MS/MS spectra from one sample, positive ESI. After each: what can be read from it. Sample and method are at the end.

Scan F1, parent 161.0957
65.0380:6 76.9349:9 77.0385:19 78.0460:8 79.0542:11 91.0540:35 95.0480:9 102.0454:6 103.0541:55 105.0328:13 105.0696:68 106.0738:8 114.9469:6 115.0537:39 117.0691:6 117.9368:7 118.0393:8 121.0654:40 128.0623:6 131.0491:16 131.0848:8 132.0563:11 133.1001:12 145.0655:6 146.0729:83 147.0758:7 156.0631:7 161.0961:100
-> Ion formula C11H13O+; adduct and structure open. Retention time: 678 s.
Peak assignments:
161.0961: C11H13O+ (precursor)
146.0729: C10H10O+•
145.0655: C10H9O+ (CH4 lost)
132.0563: C9H8O+•
131.0848: C10H11+ (CH2O lost)
131.0491: C9H7O+ (C2H6 lost)
121.0654: C8H9O+ (C3H4 lost)
117.0691: C9H9+ (C2H4O lost)
115.0537: C9H7+ (C2H6O lost)
105.0696: C8H9+ (C3H4O lost)
105.0328: C7H5O+ (C4H8 lost)
103.0541: C8H7+ (C3H6O lost)
91.0540: C7H7+ (C4H6O lost)
79.0542: C6H7+ (C5H6O lost)
77.0385: C6H5+ (C5H8O lost)
65.0380: C5H5+ (C6H8O lost)

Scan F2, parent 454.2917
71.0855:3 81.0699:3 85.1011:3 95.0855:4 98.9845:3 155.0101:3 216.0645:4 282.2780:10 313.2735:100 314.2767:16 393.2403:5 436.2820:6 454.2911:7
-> LPE 16:0, C21H44NO7P, [M+H]+; lysophosphatidylethanolamine by its class-specific fragments. Branching and the place of the chain on the backbone are not determined. Retention time: 678 s.
Peak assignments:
454.2911: C21H45NO7P+ (precursor)
436.2820: C21H43NO6P+ (H2O lost)
393.2403: C19H38O6P+ (C2H7NO lost)
313.2735: C19H37O3+
282.2780: C18H36NO+

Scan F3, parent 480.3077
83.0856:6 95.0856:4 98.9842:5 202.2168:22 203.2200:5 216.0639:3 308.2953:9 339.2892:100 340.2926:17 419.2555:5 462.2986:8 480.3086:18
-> Lipid: LPE 18:1 (C23H46NO7P, [M+H]+). Retention time: 696 s.
Peak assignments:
480.3086: C23H47NO7P+ (precursor)
462.2986: C23H45NO6P+ (H2O lost)
419.2555: C21H40O6P+ (C2H7NO lost)
339.2892: C21H39O3+
308.2953: C20H38NO+
202.2168: C12H28NO+
98.9842: H4O4P+
95.0856: C7H11+
83.0856: C6H11+

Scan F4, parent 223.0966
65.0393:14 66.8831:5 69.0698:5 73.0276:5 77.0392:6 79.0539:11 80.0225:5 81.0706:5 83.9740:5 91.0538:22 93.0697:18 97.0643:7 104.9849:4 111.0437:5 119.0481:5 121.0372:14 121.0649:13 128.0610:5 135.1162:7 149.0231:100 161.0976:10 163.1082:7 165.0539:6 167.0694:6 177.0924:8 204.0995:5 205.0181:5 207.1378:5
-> Likely formula C12H14O4 ([M+H]+, ion C12H15O4+). Retention time: 696 s.
Peak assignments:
167.0694: C9H11O3+ (C3H4O lost)
165.0539: C9H9O3+ (C3H6O lost)
149.0231: C8H5O3+ (C4H10O lost)
135.1162: C10H15+ (C2O4 lost)
121.0649: C8H9O+
111.0437: C6H7O2+
97.0643: C6H9O+
93.0697: C7H9+
91.0538: C7H7+
81.0706: C6H9+
79.0539: C6H7+
77.0392: C6H5+
73.0276: C3H5O2+
69.0698: C5H9+
65.0393: C5H5+
Candidates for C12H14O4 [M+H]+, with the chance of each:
26% Diethyl phthalate, CCOC(=O)c1ccccc1C(=O)OCC
5% Monobutyl phthalate, CCCCOC(=O)c1ccccc1C(=O)O
69% none of these

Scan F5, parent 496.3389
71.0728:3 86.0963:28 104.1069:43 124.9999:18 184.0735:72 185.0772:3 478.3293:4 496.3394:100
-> lysophosphatidylcholine; LPC 16:0; C24H50NO7P; [M+H]+. Retention time: 701 s.
Peak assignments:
496.3394: C24H51NO7P+ (precursor)
478.3293: C24H49NO6P+ (H2O lost)
184.0735: C5H15NO4P+
124.9999: C2H6O4P+
104.1069: C5H14NO+
86.0963: C5H12N+

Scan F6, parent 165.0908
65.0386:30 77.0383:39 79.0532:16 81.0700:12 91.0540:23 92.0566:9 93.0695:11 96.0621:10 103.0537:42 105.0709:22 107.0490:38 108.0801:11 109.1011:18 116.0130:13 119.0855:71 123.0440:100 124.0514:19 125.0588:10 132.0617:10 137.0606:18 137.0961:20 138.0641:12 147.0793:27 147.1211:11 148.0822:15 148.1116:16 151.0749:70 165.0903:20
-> Ion formula C10H13O2+; adduct and structure open. Retention time: 705 s.
Peak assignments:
165.0903: C10H13O2+ (precursor)
151.0749: C9H11O2+ (CH2 lost)
137.0961: C9H13O+ (CO lost)
137.0606: C8H9O2+ (C2H4 lost)
124.0514: C7H8O2+•
123.0440: C7H7O2+ (C3H6 lost)
119.0855: C9H11+ (CH2O2 lost)
109.1011: C8H13+ (C2O2 lost)
107.0490: C7H7O+ (C3H6O lost)
105.0709: C8H9+ (C2H4O2 lost)
103.0537: C8H7+ (C2H6O2 lost)
93.0695: C7H9+ (C3H4O2 lost)
91.0540: C7H7+ (C3H6O2 lost)
81.0700: C6H9+ (C4H4O2 lost)
77.0383: C6H5+ (C4H8O2 lost)
65.0386: C5H5+

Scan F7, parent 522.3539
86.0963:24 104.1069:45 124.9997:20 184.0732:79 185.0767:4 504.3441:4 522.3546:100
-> Fragments are those of a lysophosphatidylcholine. Mass fits LPC 18:1, C26H52NO7P, as [M+H]+. Retention time: 719 s.
Peak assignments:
522.3546: C26H53NO7P+ (precursor)
504.3441: C26H51NO6P+ (H2O lost)
184.0732: C5H15NO4P+
124.9997: C2H6O4P+
104.1069: C5H14NO+
86.0963: C5H12N+

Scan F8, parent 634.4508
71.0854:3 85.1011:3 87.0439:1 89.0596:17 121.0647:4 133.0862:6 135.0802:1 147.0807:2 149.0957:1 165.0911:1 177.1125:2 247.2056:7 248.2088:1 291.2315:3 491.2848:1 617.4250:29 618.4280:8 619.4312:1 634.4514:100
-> C33H60O10, [M+NH4]+: Nonoxynol-9 or an isomer (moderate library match). CCCCCCCCCc1ccc(OCCOCCOCCOCCOCCOCCOCCOCCOCCO)cc1. Retention time: 723 s.
Peak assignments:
634.4514: C33H64NO10+ (precursor)
617.4250: C33H61O10+ (NH3 lost)
491.2848: C24H43O10+
291.2315: C19H31O2+
247.2056: C17H27O+
177.1125: C8H17O4+
165.0911: C10H13O2+
149.0957: C10H13O+
147.0807: C10H11O+
135.0802: C9H11O+
133.0862: C6H13O3+
121.0647: C8H9O+
89.0596: C4H9O2+
87.0439: C4H7O2+
85.1011: C6H13+
71.0854: C5H11+

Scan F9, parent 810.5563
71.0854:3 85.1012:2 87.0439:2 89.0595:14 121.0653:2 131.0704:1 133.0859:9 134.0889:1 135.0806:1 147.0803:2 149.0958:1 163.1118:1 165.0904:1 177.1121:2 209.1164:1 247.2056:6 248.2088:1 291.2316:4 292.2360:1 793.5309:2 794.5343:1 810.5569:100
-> Likely formula C41H76O14 ([M+NH4]+, ion C41H80NO14+). Retention time: 724 s.
Peak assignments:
810.5569: C41H80NO14+ (precursor)
793.5309: C41H77O14+ (NH3 lost)
291.2316: C19H31O2+
247.2056: C17H27O+
209.1164: C12H17O3+
177.1121: C8H17O4+
165.0904: C10H13O2+
163.1118: C11H15O+
149.0958: C10H13O+
147.0803: C10H11O+
135.0806: C9H11O+
133.0859: C6H13O3+
131.0704: C6H11O3+
121.0653: C8H9O+
89.0595: C4H9O2+
87.0439: C4H7O2+
85.1012: C6H13+
71.0854: C5H11+
Candidates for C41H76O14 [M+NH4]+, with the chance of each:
46% CCCCCCCCCc1ccc(OCCOCCOCCOCCOCCOCCOCCOCCOCCOCCOCCOCCOCCO)cc1
7% CCCCCCC(C)(C)c1ccc(OCCOCCOCCOCCOCCOCCOCCOCCOCCOCCOCCOCCOCCO)cc1
5% CCC(C)CCC(CC)c1ccc(OCCOCCOCCOCCOCCOCCOCCOCCOCCOCCOCCOCCOCCO)cc1
4% CCCCCC(C)(CC)c1ccc(OCCOCCOCCOCCOCCOCCOCCOCCOCCOCCOCCOCCOCCO)cc1
38% none of these

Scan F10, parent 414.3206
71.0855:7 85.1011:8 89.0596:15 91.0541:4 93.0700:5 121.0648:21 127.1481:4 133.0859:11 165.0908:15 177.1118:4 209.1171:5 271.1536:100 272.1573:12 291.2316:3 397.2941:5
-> Ion formula C23H44NO5+; adduct and structure open. Retention time: 730 s.
Peak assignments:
397.2941: C23H41O5+ (NH3 lost)
271.1536: C14H23O5+
209.1171: C12H17O3+
165.0908: C10H13O2+
127.1481: C9H19+
121.0648: C8H9O+
93.0700: C7H9+
85.1011: C6H13+
71.0855: C5H11+

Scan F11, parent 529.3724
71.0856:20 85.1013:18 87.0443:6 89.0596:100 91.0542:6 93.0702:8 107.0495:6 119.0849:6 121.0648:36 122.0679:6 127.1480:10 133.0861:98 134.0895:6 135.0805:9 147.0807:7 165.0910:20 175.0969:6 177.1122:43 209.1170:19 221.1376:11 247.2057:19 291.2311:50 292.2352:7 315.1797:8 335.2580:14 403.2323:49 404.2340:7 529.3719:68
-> Likely formula C29H52O8 ([M+H]+, ion C29H53O8+). Retention time: 731 s.
Peak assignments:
529.3719: C29H53O8+ (precursor)
403.2323: C20H35O8+
335.2580: C21H35O3+
315.1797: C16H27O6+
291.2311: C19H31O2+
247.2057: C17H27O+
209.1170: C12H17O3+
175.0969: C8H15O4+
165.0910: C10H13O2+
147.0807: C10H11O+
135.0805: C9H11O+
127.1480: C9H19+
121.0648: C8H9O+
119.0849: C9H11+
107.0495: C7H7O+
93.0702: C7H9+
91.0542: C7H7+
87.0443: C4H7O2+
85.1013: C6H13+
71.0856: C5H11+
Candidates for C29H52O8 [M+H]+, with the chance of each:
9% CCCCCCC(C)(C)c1ccc(OCCOCCOCCOCCOCCOCCOCCO)cc1
8% CCCCCCCCCc1ccc(OCCOCCOCCOCCOCCOCCOCCO)cc1
83% none of these

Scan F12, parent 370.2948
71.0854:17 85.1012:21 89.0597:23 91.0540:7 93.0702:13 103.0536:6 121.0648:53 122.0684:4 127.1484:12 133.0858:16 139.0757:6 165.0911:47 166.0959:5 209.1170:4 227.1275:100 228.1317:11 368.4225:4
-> Likely formula C21H36O4 ([M+NH4]+, ion C21H40NO4+). Retention time: 731 s.
Peak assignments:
227.1275: C12H19O4+
165.0911: C10H13O2+
139.0757: C8H11O2+
127.1484: C9H19+
121.0648: C8H9O+
103.0536: C8H7+
93.0702: C7H9+
91.0540: C7H7+
85.1012: C6H13+
71.0854: C5H11+
Candidates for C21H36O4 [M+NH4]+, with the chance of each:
29% CCCCCCC(C)(C)c1ccc(OCCOCCOCCO)cc1
71% none of these

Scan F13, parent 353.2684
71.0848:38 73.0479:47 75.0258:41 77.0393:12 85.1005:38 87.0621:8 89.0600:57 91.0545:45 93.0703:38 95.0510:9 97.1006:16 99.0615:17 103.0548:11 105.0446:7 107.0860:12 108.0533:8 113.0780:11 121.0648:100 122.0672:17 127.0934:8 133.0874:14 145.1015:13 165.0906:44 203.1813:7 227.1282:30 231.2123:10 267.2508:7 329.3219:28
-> Ion formula C21H37O4+; adduct and structure open. Retention time: 732 s.
Peak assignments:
227.1282: C12H19O4+
165.0906: C10H13O2+
145.1015: C11H13+
121.0648: C8H9O+
107.0860: C8H11+
103.0548: C8H7+
97.1006: C7H13+
93.0703: C7H9+
91.0545: C7H7+
85.1005: C6H13+
77.0393: C6H5+
71.0848: C5H11+

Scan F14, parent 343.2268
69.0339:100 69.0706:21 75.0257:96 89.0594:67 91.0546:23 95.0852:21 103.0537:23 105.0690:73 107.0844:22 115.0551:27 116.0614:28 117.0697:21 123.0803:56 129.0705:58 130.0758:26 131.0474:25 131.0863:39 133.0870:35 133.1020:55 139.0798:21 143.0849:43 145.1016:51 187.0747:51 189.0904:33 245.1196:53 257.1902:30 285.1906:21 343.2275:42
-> Ion formula C22H31O3+; adduct and structure open. Retention time: 736 s.
Peak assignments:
343.2275: C22H31O3+ (precursor)
257.1902: C18H25O+ (C4H6O2 lost)
189.0904: C12H13O2+
187.0747: C12H11O2+
145.1016: C11H13+
143.0849: C11H11+
133.1020: C10H13+
131.0863: C10H11+
129.0705: C10H9+
123.0803: C8H11O+
117.0697: C9H9+
116.0614: C9H8+•
115.0551: C9H7+
105.0690: C8H9+
103.0537: C8H7+
95.0852: C7H11+
91.0546: C7H7+
69.0706: C5H9+
69.0339: C4H5O+
Candidates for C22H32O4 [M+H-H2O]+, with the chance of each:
10% Iloprost, CC#CCC(C)C(O)C=CC1C(O)CC2CC(=CCCCC(=O)O)CC21
90% none of these

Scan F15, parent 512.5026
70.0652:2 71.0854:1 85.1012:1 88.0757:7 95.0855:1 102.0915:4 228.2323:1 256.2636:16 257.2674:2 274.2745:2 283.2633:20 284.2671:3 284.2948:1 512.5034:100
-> Ion formula C32H66NO3+; adduct and structure open. Retention time: 777 s.
Peak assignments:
512.5034: C32H66NO3+ (precursor)
283.2633: C18H35O2+
274.2745: C16H36NO2+
256.2636: C16H34NO+
102.0915: C5H12NO+
95.0855: C7H11+
88.0757: C4H10NO+
85.1012: C6H13+
71.0854: C5H11+
70.0652: C4H8N+

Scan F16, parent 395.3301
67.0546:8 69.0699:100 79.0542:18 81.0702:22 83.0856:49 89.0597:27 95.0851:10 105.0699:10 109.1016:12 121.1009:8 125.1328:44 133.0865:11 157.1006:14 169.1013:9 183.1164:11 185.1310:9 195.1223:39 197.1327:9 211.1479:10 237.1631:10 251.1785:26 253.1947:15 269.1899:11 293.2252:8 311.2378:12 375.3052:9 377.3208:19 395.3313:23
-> Ion formula C28H43O+; adduct and structure open. Retention time: 783 s.
Peak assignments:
395.3313: C28H43O+ (precursor)
377.3208: C28H41+ (H2O lost)
311.2378: C22H31O+ (C6H12 lost)
293.2252: C22H29+
269.1899: C19H25O+
253.1947: C19H25+
251.1785: C19H23+
237.1631: C18H21+
211.1479: C16H19+
197.1327: C15H17+
183.1164: C14H15+
169.1013: C13H13+
157.1006: C12H13+
125.1328: C9H17+
121.1009: C9H13+
109.1016: C8H13+
105.0699: C8H9+
95.0851: C7H11+
83.0856: C6H11+
81.0702: C6H9+
79.0542: C6H7+
69.0699: C5H9+
67.0546: C5H7+

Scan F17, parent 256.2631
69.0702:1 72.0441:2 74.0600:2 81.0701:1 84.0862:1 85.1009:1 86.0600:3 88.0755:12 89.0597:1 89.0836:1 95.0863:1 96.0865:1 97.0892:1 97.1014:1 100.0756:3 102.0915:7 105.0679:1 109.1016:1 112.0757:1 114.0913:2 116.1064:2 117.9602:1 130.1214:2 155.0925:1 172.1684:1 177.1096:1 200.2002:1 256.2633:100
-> Tentative: Palmitamide (C16H33NO, [M+H]+), C(CCCCCCCC)CCCCCCC(N)=O, or a close isomer. Shorthand FA 16:0 amide. Branching and double-bond position are not determined by this spectrum. Retention time: 799 s.
Peak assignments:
256.2633: C16H34NO+ (precursor)
116.1064: C6H14NO+
109.1016: C8H13+
102.0915: C5H12NO+
100.0756: C5H10NO+
97.1014: C7H13+
95.0863: C7H11+
88.0755: C4H10NO+
86.0600: C4H8NO+
85.1009: C6H13+
81.0701: C6H9+
74.0600: C3H8NO+
69.0702: C5H9+

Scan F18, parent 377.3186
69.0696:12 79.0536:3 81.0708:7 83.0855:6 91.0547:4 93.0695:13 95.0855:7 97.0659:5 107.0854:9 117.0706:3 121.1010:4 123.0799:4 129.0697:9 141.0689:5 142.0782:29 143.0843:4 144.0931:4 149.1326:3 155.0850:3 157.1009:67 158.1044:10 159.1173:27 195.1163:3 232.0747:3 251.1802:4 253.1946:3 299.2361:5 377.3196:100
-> Ion formula C28H41+; adduct and structure open. Retention time: 808 s.
Peak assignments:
377.3196: C28H41+ (precursor)
253.1946: C19H25+
251.1802: C19H23+
195.1163: C15H15+
159.1173: C12H15+
157.1009: C12H13+
155.0850: C12H11+
149.1326: C11H17+
142.0782: C11H10+•
129.0697: C10H9+
121.1010: C9H13+
117.0706: C9H9+
107.0854: C8H11+
95.0855: C7H11+
93.0695: C7H9+
91.0547: C7H7+
83.0855: C6H11+
81.0708: C6H9+
79.0536: C6H7+
69.0696: C5H9+

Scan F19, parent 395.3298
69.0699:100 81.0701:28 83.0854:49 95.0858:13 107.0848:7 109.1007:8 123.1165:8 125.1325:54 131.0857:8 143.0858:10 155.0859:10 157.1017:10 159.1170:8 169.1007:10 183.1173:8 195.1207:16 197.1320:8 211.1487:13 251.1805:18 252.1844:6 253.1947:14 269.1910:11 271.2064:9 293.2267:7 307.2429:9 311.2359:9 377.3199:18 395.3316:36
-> Likely formula C28H42O ([M+H]+, ion C28H43O+). Retention time: 808 s.
Peak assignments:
395.3316: C28H43O+ (precursor)
377.3199: C28H41+ (H2O lost)
311.2359: C22H31O+ (C6H12 lost)
307.2429: C23H31+ (C5H12O lost)
293.2267: C22H29+
271.2064: C19H27O+
269.1910: C19H25O+
253.1947: C19H25+
251.1805: C19H23+
211.1487: C16H19+
197.1320: C15H17+
183.1173: C14H15+
169.1007: C13H13+
159.1170: C12H15+
157.1017: C12H13+
155.0859: C12H11+
143.0858: C11H11+
131.0857: C10H11+
125.1325: C9H17+
123.1165: C9H15+
109.1007: C8H13+
107.0848: C8H11+
95.0858: C7H11+
83.0854: C6H11+
81.0701: C6H9+
69.0699: C5H9+
Candidates, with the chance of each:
34% CC(C)C(C)C=CC(C)C1CC=C2C3=C(CCC21C)C1(C)CCC(O)CC1=CC3 as [M+H]+
14% Cerevisterol, CC(C)C(C)C=CC(C)C1CCC2C3=CC(O)C4(O)CC(O)CCC4(C)C3CCC21C as [M+H-2H2O]+
52% none of these

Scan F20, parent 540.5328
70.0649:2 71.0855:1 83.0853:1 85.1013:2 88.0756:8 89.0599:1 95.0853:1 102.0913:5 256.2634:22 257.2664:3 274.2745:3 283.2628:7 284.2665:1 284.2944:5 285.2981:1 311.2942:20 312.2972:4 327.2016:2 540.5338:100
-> Ion formula C34H70NO3+; adduct and structure open. Retention time: 821 s.
Peak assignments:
540.5338: C34H70NO3+ (precursor)
311.2942: C20H39O2+
284.2944: C18H38NO+
283.2628: C18H35O2+
274.2745: C16H36NO2+
256.2634: C16H34NO+
102.0913: C5H12NO+
95.0853: C7H11+
88.0756: C4H10NO+
85.1013: C6H13+
71.0855: C5H11+
70.0649: C4H8N+

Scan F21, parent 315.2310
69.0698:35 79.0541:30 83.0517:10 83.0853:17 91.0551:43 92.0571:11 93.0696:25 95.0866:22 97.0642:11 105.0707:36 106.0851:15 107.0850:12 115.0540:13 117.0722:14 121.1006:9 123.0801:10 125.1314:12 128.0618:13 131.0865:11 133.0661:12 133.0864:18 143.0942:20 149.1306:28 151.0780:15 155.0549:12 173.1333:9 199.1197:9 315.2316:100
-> Ion formula C21H31O2+; adduct and structure open. Retention time: 874 s.
Peak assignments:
315.2316: C21H31O2+ (precursor)
173.1333: C13H17+
131.0865: C10H11+
128.0618: C10H8+•
123.0801: C8H11O+
121.1006: C9H13+
115.0540: C9H7+
107.0850: C8H11+
105.0707: C8H9+
97.0642: C6H9O+
93.0696: C7H9+
91.0551: C7H7+
83.0853: C6H11+
79.0541: C6H7+
69.0698: C5H9+

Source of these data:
Sample origin: Talaromyces amestolkiae
Mass spectrometer: impact II
Preparation in this study: Fungal extracts analyzed on a Bruker Impact II QTOF mass spectrometer.
Material: fungal extract
Project: Set of Amazonian fungal strains part 3
